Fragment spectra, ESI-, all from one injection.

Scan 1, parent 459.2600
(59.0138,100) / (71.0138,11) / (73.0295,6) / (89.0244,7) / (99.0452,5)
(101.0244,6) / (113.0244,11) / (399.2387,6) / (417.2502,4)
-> Likely formula C23H40O9 ([M-H]-, ion C23H39O9-). Estimated probability 0.74. CE 27.5.
Fragment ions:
- 417.2502: C21H37O8- (C2H2O lost)
- 399.2387: C21H35O7- (C2H4O2 lost)
- 113.0244: C5H5O3-
- 101.0244: C4H5O3-
- 99.0452: C5H7O2-
- 89.0244: C3H5O3-
- 73.0295: C3H5O2-
- 71.0138: C3H3O2-
- 59.0138: C2H3O2-

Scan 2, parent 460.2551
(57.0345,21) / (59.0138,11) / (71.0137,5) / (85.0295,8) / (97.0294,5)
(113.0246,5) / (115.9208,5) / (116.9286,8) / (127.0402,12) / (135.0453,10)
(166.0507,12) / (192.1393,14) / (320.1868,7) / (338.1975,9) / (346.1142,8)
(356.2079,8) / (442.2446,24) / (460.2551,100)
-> Ion formula probably C22H38NO9-. Estimated probability 0.88. CE 27.5.
Fragment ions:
- 460.2551: precursor
- 442.2446: C22H36NO8- (H2O lost)
- 356.2079: C18H30NO6- (C4H8O3 lost)
- 346.1142: C14H20NO9- (C8H18 lost)
- 338.1975: C18H28NO5- (C4H10O4 lost)
- 192.1393: C12H18NO-
- 166.0507: C8H8NO3-
- 135.0453: C8H7O2-
- 127.0402: C6H7O3-
- 113.0246: C5H5O3-
- 97.0294: C5H5O2-
- 85.0295: C4H5O2-
- 71.0137: C3H3O2-
- 59.0138: C2H3O2-
- 57.0345: C3H5O-

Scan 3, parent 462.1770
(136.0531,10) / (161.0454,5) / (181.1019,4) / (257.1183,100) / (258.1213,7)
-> Precursor ion composition C23H28NO9-; no structure assigned. CE 27.5.
Fragment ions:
- 257.1183: C16H17O3-
- 181.1019: C14H13-
- 161.0454: C6H9O5-
- 136.0531: C8H8O2-•

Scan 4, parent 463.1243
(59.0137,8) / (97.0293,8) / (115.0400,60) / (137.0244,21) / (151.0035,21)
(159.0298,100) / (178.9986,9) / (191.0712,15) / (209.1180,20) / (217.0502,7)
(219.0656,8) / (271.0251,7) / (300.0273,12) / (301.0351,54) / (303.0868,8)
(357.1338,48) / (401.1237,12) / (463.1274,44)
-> Likely formula C22H24O11 ([M-H]-, ion C22H23O11-). Estimated probability 0.78. CE 27.5.
Fragment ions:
- 463.1274: precursor
- 401.1237: C21H21O8- (CH2O3 lost)
- 357.1338: C20H21O6- (C2H2O5 lost)
- 303.0868: C16H15O6- (C6H8O5 lost)
- 301.0351: C15H9O7- (C7H14O4 lost)
- 300.0273: C15H8O7-•
- 219.0656: C12H11O4-
- 217.0502: C12H9O4-
- 209.1180: C12H17O3-
- 191.0712: C11H11O3-
- 159.0298: C6H7O5-
- 137.0244: C7H5O3-
- 115.0400: C5H7O3-
- 97.0293: C5H5O2-
- 59.0137: C2H3O2-

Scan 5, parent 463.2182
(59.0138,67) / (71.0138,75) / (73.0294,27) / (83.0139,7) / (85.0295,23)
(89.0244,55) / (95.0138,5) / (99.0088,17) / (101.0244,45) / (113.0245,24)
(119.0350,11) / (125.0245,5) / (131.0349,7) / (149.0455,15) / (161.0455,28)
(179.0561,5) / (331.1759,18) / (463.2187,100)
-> Likely formula C21H36O11 ([M-H]-, ion C21H35O11-). Class: Prenol lipids. Estimated probability 0.97. CE 27.5.
Fragment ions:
- 463.2187: precursor
- 331.1759: C16H27O7- (C5H8O4 lost)
- 179.0561: C6H11O6-
- 161.0455: C6H9O5-
- 149.0455: C5H9O5-
- 131.0349: C5H7O4-
- 125.0245: C6H5O3-
- 119.0350: C4H7O4-
- 113.0245: C5H5O3-
- 101.0244: C4H5O3-
- 99.0088: C4H3O3-
- 95.0138: C5H3O2-
- 89.0244: C3H5O3-
- 85.0295: C4H5O2-
- 83.0139: C4H3O2-
- 73.0294: C3H5O2-
- 71.0138: C3H3O2-
- 59.0138: C2H3O2-

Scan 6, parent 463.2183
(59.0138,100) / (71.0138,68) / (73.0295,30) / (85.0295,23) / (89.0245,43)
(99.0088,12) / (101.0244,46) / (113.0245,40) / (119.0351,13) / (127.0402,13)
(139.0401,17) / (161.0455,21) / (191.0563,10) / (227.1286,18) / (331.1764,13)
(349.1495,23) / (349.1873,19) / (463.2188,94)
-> Ion formula C21H35O11-; adduct and structure open. Estimated probability 0.99. CE 27.5.
Fragment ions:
- 463.2188: precursor
- 349.1873: C16H29O8- (C5H6O3 lost)
- 349.1495: C15H25O9- (C6H10O2 lost)
- 331.1764: C16H27O7- (C5H8O4 lost)
- 227.1286: C12H19O4-
- 191.0563: C7H11O6-
- 161.0455: C6H9O5-
- 139.0401: C7H7O3-
- 127.0402: C6H7O3-
- 119.0351: C4H7O4-
- 113.0245: C5H5O3-
- 101.0244: C4H5O3-
- 99.0088: C4H3O3-
- 89.0245: C3H5O3-
- 85.0295: C4H5O2-
- 73.0295: C3H5O2-
- 71.0138: C3H3O2-
- 59.0138: C2H3O2-

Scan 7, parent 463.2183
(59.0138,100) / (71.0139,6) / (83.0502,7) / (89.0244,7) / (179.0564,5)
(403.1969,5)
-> Ion formula C21H35O11-; adduct and structure open. Estimated probability 0.99. CE 27.5.
Fragment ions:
- 403.1969: C19H31O9- (C2H4O2 lost)
- 179.0564: C6H11O6-
- 89.0244: C3H5O3-
- 83.0502: C5H7O-
- 71.0139: C3H3O2-
- 59.0138: C2H3O2-

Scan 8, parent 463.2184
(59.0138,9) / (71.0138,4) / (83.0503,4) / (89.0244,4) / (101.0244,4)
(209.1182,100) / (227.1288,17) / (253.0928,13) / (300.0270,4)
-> Ion formula C21H35O11-; adduct and structure open. Estimated probability 0.98. CE 27.5.
Fragment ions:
- 253.0928: C9H17O8-
- 227.1288: C12H19O4-
- 209.1182: C12H17O3-
- 101.0244: C4H5O3-
- 89.0244: C3H5O3-
- 83.0503: C5H7O-
- 71.0138: C3H3O2-
- 59.0138: C2H3O2-

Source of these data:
Species named by the depositors: Stemona japonica
Instrument: Q Exactive
Title: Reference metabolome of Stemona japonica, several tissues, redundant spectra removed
